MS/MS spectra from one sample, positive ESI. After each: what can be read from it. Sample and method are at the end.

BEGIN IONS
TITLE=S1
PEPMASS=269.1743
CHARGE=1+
269.1739 44 C15H25O4+ (precursor)
159.1167 26 C12H15+ (loss of C3H10O4)
149.1325 59 C11H17+ (loss of C4H8O4)
131.0852 19 C10H11+ (loss of C5H14O4)
121.1012 34 C9H13+ (loss of C6H12O4)
107.0855 45 C8H11+ (loss of C7H14O4)
95.0855 27 C7H11+ (loss of C8H14O4)
93.0699 77 C7H9+ (loss of C8H16O4)
83.0856 24 C6H11+ (loss of C9H14O4)
81.0700 100 C6H9+ (loss of C9H16O4)
79.0544 35 C6H7+ (loss of C9H18O4)
69.0702 29 C5H9+
67.0545 73 C5H7+
57.0339 32 C3H5O+
END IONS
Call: Composition C15H25O4+; not identified further. Eluted at 307 s.

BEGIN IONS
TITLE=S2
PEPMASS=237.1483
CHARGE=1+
237.1474 5 C14H21O3+ (precursor)
177.1274 8 C12H17O+ (loss of C2H4O2)
161.0958 5 C11H13O+ (loss of C3H8O2)
159.1167 6 C12H15+ (loss of C2H6O3)
135.0803 5 C9H11O+ (loss of C5H10O2)
121.1012 7 C9H13+ (loss of C5H8O3)
109.1012 9 C8H13+ (loss of C6H8O3)
109.0646 5 C7H9O+ (loss of C7H12O2)
95.0855 25 C7H11+ (loss of C7H10O3)
95.0491 100 C6H7O+ (loss of C8H14O2)
93.0697 8 C7H9+ (loss of C7H12O3)
91.0541 5 C7H7+ (loss of C7H14O3)
81.0700 22 C6H9+ (loss of C8H12O3)
67.0546 10 C5H7+ (loss of C9H14O3)
END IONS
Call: Composition C14H21O3+; not identified further. Eluted at 315 s.

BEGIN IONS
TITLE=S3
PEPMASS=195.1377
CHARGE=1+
195.1375 69 C12H19O2+ (precursor)
177.1272 40 C12H17O+ (loss of H2O)
159.1168 37 C12H15+ (loss of 2 H2O)
149.1325 40 C11H17+ (loss of CH2O2)
135.1167 77 C10H15+ (loss of C2H4O2)
133.1010 34 C10H13+ (loss of C2H6O2)
131.9742 50
113.9636 94
95.0854 54 C7H11+ (loss of C5H8O2)
93.0699 77 C7H9+ (loss of C5H10O2)
81.0700 100 C6H9+ (loss of C6H10O2)
81.0336 49 C5H5O+ (loss of C7H14O)
79.0544 34 C6H7+ (loss of C6H12O2)
67.0546 49 C5H7+ (loss of C7H12O2)
END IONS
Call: Likely formula C12H18O2 ([M+H]+, ion C12H19O2+). Eluted at 295 s.

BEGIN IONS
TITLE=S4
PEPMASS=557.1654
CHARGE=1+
303.0856 2
285.0755 3
178.0579 5
177.0546 100 C10H9O3+
169.0496 15 C8H9O4+
145.0284 26 C9H5O2+
117.0334 2
109.0284 4
END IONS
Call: Composition C28H29O12+; not identified further. Eluted at 285 s.

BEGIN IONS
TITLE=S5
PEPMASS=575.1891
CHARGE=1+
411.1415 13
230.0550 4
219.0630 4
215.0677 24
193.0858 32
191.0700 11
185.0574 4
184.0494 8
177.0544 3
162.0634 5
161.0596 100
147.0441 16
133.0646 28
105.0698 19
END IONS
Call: No confident match or formula. Eluted at 295 s.

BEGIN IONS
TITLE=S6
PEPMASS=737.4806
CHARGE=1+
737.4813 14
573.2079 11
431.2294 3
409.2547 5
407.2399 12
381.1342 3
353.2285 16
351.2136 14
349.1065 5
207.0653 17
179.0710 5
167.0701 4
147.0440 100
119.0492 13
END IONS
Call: Unassigned. Eluted at 328 s.

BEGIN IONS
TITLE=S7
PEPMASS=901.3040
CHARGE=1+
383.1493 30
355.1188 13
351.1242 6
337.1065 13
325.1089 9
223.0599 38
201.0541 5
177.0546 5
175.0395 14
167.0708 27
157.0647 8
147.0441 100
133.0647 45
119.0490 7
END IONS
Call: Unassigned. Eluted at 310 s.

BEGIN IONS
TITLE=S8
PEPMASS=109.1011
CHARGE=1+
109.1011 90 C8H13+ (precursor)
107.0854 3
96.0092 4
87.0041 34
86.0063 3
81.0700 29 C6H9+ (loss of C2H4)
81.0336 3
79.0544 5 C6H7+ (loss of C2H6)
77.9989 4
69.0702 3
68.0578 3
67.0545 100 C5H7+ (loss of C3H6)
65.0389 2
55.0547 7 C4H7+ (loss of C4H6)
END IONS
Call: Composition C8H13+; not identified further. Eluted at 328 s.

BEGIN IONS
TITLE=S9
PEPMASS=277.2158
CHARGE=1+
277.2159 100 C18H29O2+ (precursor)
149.1326 17 C11H17+ (loss of C7H12O2)
147.1168 15 C11H15+ (loss of C7H14O2)
135.1169 26 C10H15+ (loss of C8H14O2)
133.1012 18 C10H13+ (loss of C8H16O2)
121.1012 24 C9H13+ (loss of C9H16O2)
119.0855 14 C9H11+ (loss of C9H18O2)
111.0804 27 C7H11O+ (loss of C11H18O)
107.0856 30 C8H11+ (loss of C10H18O2)
95.0856 22 C7H11+ (loss of C11H18O2)
93.0699 42 C7H9+ (loss of C11H20O2)
81.0701 28 C6H9+ (loss of C12H20O2)
79.0544 21 C6H7+ (loss of C12H22O2)
67.0546 24 C5H7+
END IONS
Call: Composition C18H29O2+; not identified further. Eluted at 287 s.

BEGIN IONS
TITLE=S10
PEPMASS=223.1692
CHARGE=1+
223.1693 10 C14H23O2+ (precursor)
163.1478 6 C12H19+ (loss of C2H4O2)
163.1116 19 C11H15O+ (loss of C3H8O)
145.1009 9 C11H13+ (loss of C3H10O2)
123.0801 6 C8H11O+ (loss of C6H12O)
121.1010 10 C9H13+ (loss of C5H10O2)
109.1011 17 C8H13+ (loss of C6H10O2)
107.0857 10 C8H11+ (loss of C6H12O2)
95.0855 51 C7H11+ (loss of C7H12O2)
95.0491 100 C6H7O+ (loss of C8H16O)
93.0698 12 C7H9+ (loss of C7H14O2)
81.0700 44 C6H9+ (loss of C8H14O2)
79.0543 7 C6H7+ (loss of C8H16O2)
67.0545 13 C5H7+ (loss of C9H16O2)
END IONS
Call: Composition C14H23O2+; not identified further. Eluted at 317 s.

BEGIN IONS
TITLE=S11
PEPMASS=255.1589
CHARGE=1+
255.1582 8 C14H23O4+ (precursor)
196.1412 6
195.1379 100 C12H19O2+ (loss of C2H4O2)
193.1592 5 C13H21O+ (loss of CH2O3)
191.1430 5 C13H19O+ (loss of CH2O2 + H2O)
167.1432 9 C11H19O+ (loss of C3H4O3)
151.1480 12 C11H19+ (loss of C3H4O4)
149.1325 14 C11H17+ (loss of C3H6O4)
139.0755 13 C8H11O2+ (loss of C6H12O2)
137.0962 9 C9H13O+ (loss of C5H10O3)
135.0806 4 C9H11O+ (loss of C5H12O3)
109.1012 21 C8H13+ (loss of C6H10O4)
95.0853 6 C7H11+ (loss of C7H12O4)
57.0703 9 C4H9+ (loss of C10H14O4)
END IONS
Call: Likely formula C14H22O4 ([M+H]+, ion C14H23O4+). Eluted at 288 s.

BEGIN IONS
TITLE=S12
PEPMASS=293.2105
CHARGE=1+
293.2107 100 C18H29O3+ (precursor)
275.2003 31 C18H27O2+ (loss of H2O)
223.1329 23 C13H19O3+ (loss of C5H10)
165.1275 17 C11H17O+ (loss of C7H12O2)
163.1117 45 C11H15O+ (loss of C7H14O2)
151.1117 29 C10H15O+ (loss of C8H14O2)
149.0962 20 C10H13O+ (loss of C8H16O2)
107.0855 18 C8H11+ (loss of C10H18O3)
95.0855 20 C7H11+ (loss of C11H18O3)
95.0491 70 C6H7O+ (loss of C12H22O2)
93.0699 17 C7H9+
83.0856 17 C6H11+
81.0700 21 C6H9+
67.0546 17 C5H7+
END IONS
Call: Composition C18H29O3+; not identified further. Eluted at 288 s.

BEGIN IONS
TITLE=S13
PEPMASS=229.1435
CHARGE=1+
229.1438 34 C12H21O4+ (precursor)
173.1174 22 C9H17O3+ (loss of C3H4O)
155.1067 9 C9H15O2+ (loss of C3H6O2)
137.0962 5 C9H13O+ (loss of C3H8O3)
135.0440 9
119.0858 9 C9H11+ (loss of C3H10O4)
109.1013 100 C8H13+ (loss of C4H8O4)
95.0856 11 C7H11+ (loss of C5H10O4)
93.0700 5 C7H9+ (loss of C5H12O4)
91.0542 8 C7H7+ (loss of C5H14O4)
83.0857 8 C6H11+ (loss of C6H10O4)
81.0701 10 C6H9+ (loss of C6H12O4)
67.0546 63 C5H7+ (loss of C7H14O4)
57.0340 11 C3H5O+ (loss of C9H16O3)
END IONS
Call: Likely formula C12H20O4 ([M+H]+, ion C12H21O4+). Eluted at 284 s.

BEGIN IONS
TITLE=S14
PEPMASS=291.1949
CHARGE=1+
291.1949 100 C18H27O3+ (precursor)
273.1847 51 C18H25O2+ (loss of H2O)
177.0546 20
147.0804 29 C10H11O+ (loss of C8H16O2)
145.1010 28 C11H13+ (loss of C7H14O3)
135.0803 44 C9H11O+ (loss of C9H16O2)
131.0853 27 C10H11+ (loss of C8H16O3)
119.0855 40 C9H11+ (loss of C9H16O3)
109.0647 25 C7H9O+ (loss of C11H18O2)
107.0855 20 C8H11+ (loss of C10H16O3)
93.0698 19 C7H9+ (loss of C11H18O3)
81.0700 41 C6H9+
79.0543 20 C6H7+
67.0545 20 C5H7+
END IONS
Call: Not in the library, but it fragments like FA 18:4;O offset by -2.0157 = -H2. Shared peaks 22, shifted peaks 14. Likely C18H26O3, observed as [M+H]+. Probably two fewer hydrogens (one more ring or double bond); the site is not known. The link is tentative. Eluted at 294 s.

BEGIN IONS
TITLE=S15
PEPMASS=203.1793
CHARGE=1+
203.1794 100 C15H23+ (precursor)
175.1489 6 C13H19+ (loss of C2H4)
175.0755 20
161.1329 7 C12H17+ (loss of C3H6)
147.1169 36 C11H15+ (loss of C4H8)
133.1014 20 C10H13+ (loss of C5H10)
121.1014 22 C9H13+ (loss of C6H10)
119.0861 12 C9H11+ (loss of C6H12)
109.1012 18 C8H13+ (loss of C7H10)
107.0856 24 C8H11+ (loss of C7H12)
105.0700 16 C8H9+ (loss of C7H14)
95.0854 31 C7H11+ (loss of C8H12)
91.0544 7 C7H7+ (loss of C8H16)
81.0698 22 C6H9+ (loss of C9H14)
END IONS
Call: Composition C15H23+; not identified further. Eluted at 296 s.

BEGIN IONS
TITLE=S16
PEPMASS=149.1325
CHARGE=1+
149.1325 100 C11H17+ (precursor)
121.1012 18 C9H13+ (loss of C2H4)
108.0886 2
107.0855 41 C8H11+ (loss of C3H6)
95.0855 6 C7H11+ (loss of C4H6)
94.0733 2
93.0699 45 C7H9+ (loss of C4H8)
91.0542 3 C7H7+ (loss of C4H10)
83.0856 3 C6H11+ (loss of C5H6)
81.0700 43 C6H9+ (loss of C5H8)
79.0544 15 C6H7+ (loss of C5H10)
69.0702 8 C5H9+ (loss of C6H8)
67.0546 16 C5H7+ (loss of C6H10)
55.0547 3 C4H7+ (loss of C7H10)
END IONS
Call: Composition C11H17+; not identified further. Eluted at 285 s.

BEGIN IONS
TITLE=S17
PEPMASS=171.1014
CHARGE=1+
148.9770 14
125.0960 23 C8H13O+ (loss of CH2O2)
107.0854 22 C8H11+ (loss of CH2O2 + H2O)
97.1012 87 C7H13+ (loss of C2H2O3)
89.0710 20
83.0856 60 C6H11+ (loss of C3H4O3)
81.0699 15 C6H9+ (loss of C3H6O3)
79.0543 20 C6H7+ (loss of C3H8O3)
72.0447 15
69.0702 16 C5H9+ (loss of C4H6O3)
69.0338 9 C4H5O+ (loss of C5H10O2)
67.0545 17 C5H7+ (loss of C4H8O3)
55.0547 100 C4H7+ (loss of C5H8O3)
55.0184 9 C3H3O+ (loss of C6H12O2)
END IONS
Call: Composition C9H15O3+; not identified further. Class: Lactones. Eluted at 322 s.

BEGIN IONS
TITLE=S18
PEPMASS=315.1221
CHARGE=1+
315.1219 35 C18H19O5+ (precursor)
300.0966 3
300.0633 3
284.1012 15
283.0958 100 C17H15O4+ (loss of CH4O)
268.0711 4
265.0857 3
255.1013 24 C16H15O3+ (loss of C2H4O2)
251.0699 9 C16H11O3+ (loss of C2H8O2)
240.0776 8
223.0752 25 C15H11O2+ (loss of C3H8O3)
195.0809 15 C14H11O+ (loss of C4H8O4)
161.0596 39 C10H9O2+ (loss of C8H10O3)
131.0490 3
END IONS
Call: Ion C18H19O5+; neutral C18H18O5, RDBE 10; structure open. Eluted at 314 s.

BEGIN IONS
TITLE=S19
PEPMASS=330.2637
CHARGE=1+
277.2153 44 C18H29O2+ (loss of 2 H2O + NH3)
189.1120 100 C9H17O4+ (loss of C9H19N)
171.1020 22 C9H15O3+ (loss of C9H21NO)
125.0961 75 C8H13O+
121.1011 9 C9H13+
107.0855 24 C8H11+
97.1012 55 C7H13+
93.0698 12 C7H9+
83.0857 21 C6H11+
81.0700 14 C6H9+
79.0544 9 C6H7+
69.0700 9 C5H9+
67.0544 17 C5H7+
55.0547 15 C4H7+
END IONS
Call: Composition C18H36NO4+; not identified further. Class: Fatty Acyls. Eluted at 323 s.

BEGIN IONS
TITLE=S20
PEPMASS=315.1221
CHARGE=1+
315.1220 31 C18H19O5+ (precursor)
300.0988 5
284.1019 15
283.0961 100 C17H15O4+ (loss of CH4O)
268.0733 3
255.1013 19 C16H15O3+ (loss of C2H4O2)
251.0699 11 C16H11O3+ (loss of C2H8O2)
240.0777 6
223.0751 23 C15H11O2+ (loss of C3H8O3)
195.0803 13 C14H11O+ (loss of C4H8O4)
161.0597 41 C10H9O2+ (loss of C8H10O3)
131.0491 5 C9H7O+ (loss of C9H12O4)
105.0696 4 C8H9+
81.0701 4
END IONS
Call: Composition C18H19O5+; not identified further. Eluted at 281 s.

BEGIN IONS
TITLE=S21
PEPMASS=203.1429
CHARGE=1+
203.1431 100 C14H19O+ (precursor)
185.1323 13 C14H17+ (loss of H2O)
175.1479 7 C13H19+ (loss of CO)
159.1167 7 C12H15+ (loss of C2H4O)
147.1167 11 C11H15+ (loss of C3H4O)
147.0807 10 C10H11O+ (loss of C4H8)
133.1011 10 C10H13+ (loss of C4H6O)
119.0855 15 C9H11+ (loss of C5H8O)
107.0856 6 C8H11+ (loss of C6H8O)
105.0700 11 C8H9+ (loss of C6H10O)
100.1120 7
95.0856 11 C7H11+ (loss of C7H8O)
91.0543 7 C7H7+ (loss of C7H12O)
81.0699 8 C6H9+ (loss of C8H10O)
END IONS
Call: Composition C14H19O+; not identified further. Eluted at 301 s.

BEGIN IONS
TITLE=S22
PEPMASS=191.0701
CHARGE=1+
191.0701 100 C11H11O3+ (precursor)
176.0467 47 C10H8O3+•
173.0597 12 C11H9O2+ (loss of H2O)
163.0754 54 C10H11O2+ (loss of CO)
148.0519 41 C9H8O2+•
145.1010 6
131.0491 80 C9H7O+ (loss of C2H4O2)
130.0413 20 C9H6O+•
118.0414 36 C8H6O+•
117.0699 4 C9H9+ (loss of C2H2O3)
105.0698 10 C8H9+ (loss of C3H2O3)
103.0542 70 C8H7+ (loss of C3H4O3)
93.0698 10 C7H9+ (loss of C4H2O3)
91.0540 6 C7H7+ (loss of C4H4O3)
END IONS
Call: Composition C11H11O3+; not identified further. Eluted at 313 s.

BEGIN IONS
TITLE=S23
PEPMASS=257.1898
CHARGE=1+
257.1898 100 C18H25O+ (precursor)
239.1794 31 C18H23+ (loss of H2O)
185.1324 88 C14H17+ (loss of C4H8O)
183.1166 18 C14H15+ (loss of C4H10O)
173.1324 16 C13H17+ (loss of C5H8O)
171.1167 18 C13H15+ (loss of C5H10O)
169.1010 14 C13H13+ (loss of C5H12O)
159.1168 42 C12H15+ (loss of C6H10O)
157.1012 27 C12H13+ (loss of C6H12O)
145.1011 53 C11H13+ (loss of C7H12O)
131.0854 22 C10H11+ (loss of C8H14O)
129.0697 17 C10H9+ (loss of C8H16O)
117.0698 13 C9H9+ (loss of C9H16O)
57.0339 13 C3H5O+
END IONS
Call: Composition C18H25O+; not identified further. Eluted at 302 s.

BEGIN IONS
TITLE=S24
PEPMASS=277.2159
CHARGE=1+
277.2158 100 C18H29O2+ (precursor)
259.2054 16 C18H27O+ (loss of H2O)
163.1116 26 C11H15O+ (loss of C7H14O)
149.1325 18 C11H17+ (loss of C7H12O2)
135.1167 30 C10H15+ (loss of C8H14O2)
121.1011 26 C9H13+ (loss of C9H16O2)
107.0855 35 C8H11+ (loss of C10H18O2)
99.0804 21 C6H11O+ (loss of C12H18O)
95.0855 23 C7H11+ (loss of C11H18O2)
93.0699 55 C7H9+ (loss of C11H20O2)
81.0700 30 C6H9+ (loss of C12H20O2)
79.0544 28 C6H7+ (loss of C12H22O2)
71.0858 25 C5H11+
67.0545 22 C5H7+
END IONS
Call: Composition C18H29O2+; not identified further. Eluted at 321 s.

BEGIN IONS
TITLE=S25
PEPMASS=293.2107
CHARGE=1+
293.2111 100 C18H29O3+ (precursor)
275.2000 86 C18H27O2+ (loss of H2O)
151.1117 52 C10H15O+ (loss of C8H14O2)
149.0960 30 C10H13O+ (loss of C8H16O2)
137.0960 34 C9H13O+ (loss of C9H16O2)
133.1011 25 C10H13+ (loss of C8H16O3)
121.1011 29 C9H13+ (loss of C9H16O3)
107.0854 34 C8H11+ (loss of C10H18O3)
105.0698 26 C8H9+ (loss of C10H20O3)
95.0854 32 C7H11+ (loss of C11H18O3)
95.0491 47 C6H7O+ (loss of C12H22O2)
93.0698 39 C7H9+
81.0700 43 C6H9+
67.0545 29 C5H7+
END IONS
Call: Composition C18H29O3+; not identified further. Eluted at 325 s.

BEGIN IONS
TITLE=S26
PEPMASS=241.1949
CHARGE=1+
241.1950 100 C18H25+ (precursor)
213.1633 8 C16H21+ (loss of C2H4)
199.1477 23 C15H19+ (loss of C3H6)
185.1324 22 C14H17+ (loss of C4H8)
173.1322 17 C13H17+ (loss of C5H8)
171.1168 24 C13H15+ (loss of C5H10)
159.1170 32 C12H15+ (loss of C6H10)
157.1014 12 C12H13+ (loss of C6H12)
145.1010 12 C11H13+ (loss of C7H12)
133.1013 5 C10H13+ (loss of C8H12)
131.0853 10 C10H11+ (loss of C8H14)
121.1009 6 C9H13+ (loss of C9H12)
117.0701 10 C9H9+ (loss of C9H16)
81.0699 6 C6H9+ (loss of C12H16)
END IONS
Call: Composition C18H25+; not identified further. Eluted at 316 s.

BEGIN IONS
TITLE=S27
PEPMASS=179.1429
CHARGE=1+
179.1429 100 C12H19O+ (precursor)
161.1324 62 C12H17+ (loss of H2O)
147.0441 48
133.1011 38 C10H13+ (loss of C2H6O)
119.0855 46 C9H11+ (loss of C3H8O)
105.0699 41 C8H9+ (loss of C4H10O)
97.9913 32
95.0855 87 C7H11+ (loss of C5H8O)
93.0699 44 C7H9+ (loss of C5H10O)
91.0542 42 C7H7+ (loss of C5H12O)
81.0700 100 C6H9+ (loss of C6H10O)
79.0544 37 C6H7+ (loss of C6H12O)
67.0545 51 C5H7+ (loss of C7H12O)
56.9653 79
END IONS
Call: Composition C12H19O+; not identified further. Eluted at 321 s.
Chance of each structure for C12H18O [M+H]+: 2-cyclohexylidenecyclohexan-1-one, O=C1CCCCC1=C1CCCCC1, p=22%; dodeca-2,4,6-trienal, CCCCCC=CC=CC=CC=O, p=5%; other, p=73%

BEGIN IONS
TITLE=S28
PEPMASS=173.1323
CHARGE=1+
173.1324 100 C13H17+ (precursor)
150.0141 32
149.9400 17
145.1007 20 C11H13+ (loss of C2H4)
131.9296 9
131.0854 60 C10H11+ (loss of C3H6)
122.0190 20
117.0699 14 C9H9+ (loss of C4H8)
109.1009 12 C8H13+ (loss of C5H4)
105.0696 9 C8H9+ (loss of C5H8)
99.0803 4
91.0541 11 C7H7+ (loss of C6H10)
71.0857 5 C5H11+ (loss of C8H6)
67.0545 11 C5H7+ (loss of C8H10)
END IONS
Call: Composition C13H17+; not identified further. Eluted at 317 s.
Chance of each structure for C13H18O [M+H-H2O]+: 1,4,4-trimethyl-2,3-dihydronaphthalen-1-ol, CC1(C)CCC(C)(O)c2ccccc21, p=6%; 2-(5,6,7,8-tetrahydronaphthalen-2-yl)propan-2-ol, CC(C)(O)c1ccc2c(c1)CCCC2, p=4%; 2-(5,6,7,8-tetrahydronaphthalen-1-yl)propan-2-ol, CC(C)(O)c1cccc2c1CCCC2, p=3%; other, p=87%

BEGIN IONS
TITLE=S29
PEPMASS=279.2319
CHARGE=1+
279.2309 61 C18H31O2+ (precursor)
261.2202 16 C18H29O+ (loss of H2O)
137.1321 20 C10H17+ (loss of C8H14O2)
135.1169 16 C10H15+ (loss of C8H16O2)
123.1166 25 C9H15+ (loss of C9H16O2)
109.1012 38 C8H13+ (loss of C10H18O2)
107.0853 16 C8H11+ (loss of C10H20O2)
99.0803 16 C6H11O+ (loss of C12H20O)
95.0855 97 C7H11+ (loss of C11H20O2)
93.0701 28 C7H9+ (loss of C11H22O2)
81.0700 100 C6H9+ (loss of C12H22O2)
71.0860 26 C5H11+
69.0701 16 C5H9+
67.0546 64 C5H7+
END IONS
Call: Composition C18H31O2+; not identified further. Eluted at 298 s.

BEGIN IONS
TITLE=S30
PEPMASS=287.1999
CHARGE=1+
287.2000 100 C19H27O2+ (precursor)
269.1883 11
241.1948 15 C18H25+ (loss of CH2O2)
205.1223 20 C13H17O2+ (loss of C6H10)
175.0749 4 C11H11O2+ (loss of C8H16)
161.0595 5 C10H9O2+ (loss of C9H18)
159.1172 4 C12H15+ (loss of C7H12O2)
145.1006 5 C11H13+ (loss of C8H14O2)
133.1005 4 C10H13+ (loss of C9H14O2)
131.0853 5 C10H11+ (loss of C9H16O2)
109.1010 4 C8H13+ (loss of C11H14O2)
107.0852 5 C8H11+ (loss of C11H16O2)
95.0855 4 C7H11+ (loss of C12H16O2)
81.0701 4 C6H9+
END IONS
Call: Composition C19H27O2+; not identified further. Eluted at 295 s.
Chance of each structure: CC1(C)CCCC2(C)C3CC4OC(=O)C=C4C=C3CCC12 as [M+H]+, p=18%; CC1(O)CCCC2(C)C1CCC13C=C(C(=O)O)C(CCC12)C3 as [M+H-H2O]+, p=3%; other, p=79%

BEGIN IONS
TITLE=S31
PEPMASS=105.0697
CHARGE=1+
105.0699 100 C8H9+ (precursor)
103.0542 14
97.0076 1
95.0491 2
79.0544 23 C6H7+ (loss of C2H2)
65.0389 1
58.0655 1
53.0391 3 C4H5+ (loss of C4H4)
END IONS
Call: Composition C8H9+; not identified further. May be an in-source fragment. Eluted at 305 s.

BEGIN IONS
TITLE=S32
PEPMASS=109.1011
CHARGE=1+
109.1012 87 C8H13+ (precursor)
107.0855 4
81.0700 29 C6H9+ (loss of C2H4)
79.0544 4 C6H7+ (loss of C2H6)
69.0702 4
68.0579 3
67.0546 100 C5H7+ (loss of C3H6)
65.0389 2
55.0547 7 C4H7+ (loss of C4H6)
END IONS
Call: Composition C8H13+; not identified further. Eluted at 286 s.

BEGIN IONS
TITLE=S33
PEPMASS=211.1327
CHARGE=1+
211.1323 100 C12H19O3+ (precursor)
193.1211 8
167.0701 4 C9H11O3+ (loss of C3H8)
128.9502 4
105.0331 8 C7H5O+ (loss of C5H14O2)
95.0854 7 C7H11+ (loss of C5H8O3)
95.0489 7 C6H7O+ (loss of C6H12O2)
91.0541 8 C7H7+ (loss of C5H12O3)
83.0855 10 C6H11+ (loss of C6H8O3)
83.0490 8 C5H7O+ (loss of C7H12O2)
81.0698 10 C6H9+ (loss of C6H10O3)
81.0335 23 C5H5O+ (loss of C7H14O2)
79.0545 4 C6H7+ (loss of C6H12O3)
67.0544 7 C5H7+ (loss of C7H12O3)
END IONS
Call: Composition C12H19O3+; not identified further. Eluted at 313 s.

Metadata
Source given for the study: C57BL/6N
Instrument: Q Exactive
Latitude and longitude as deposited: 42.06 N, 87.67 W
Time: post stress
Material: rodent bedding
Method: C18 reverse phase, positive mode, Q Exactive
Extract: methanol-water (1:1)
Data set: ONR Primary - Stool
MassIVE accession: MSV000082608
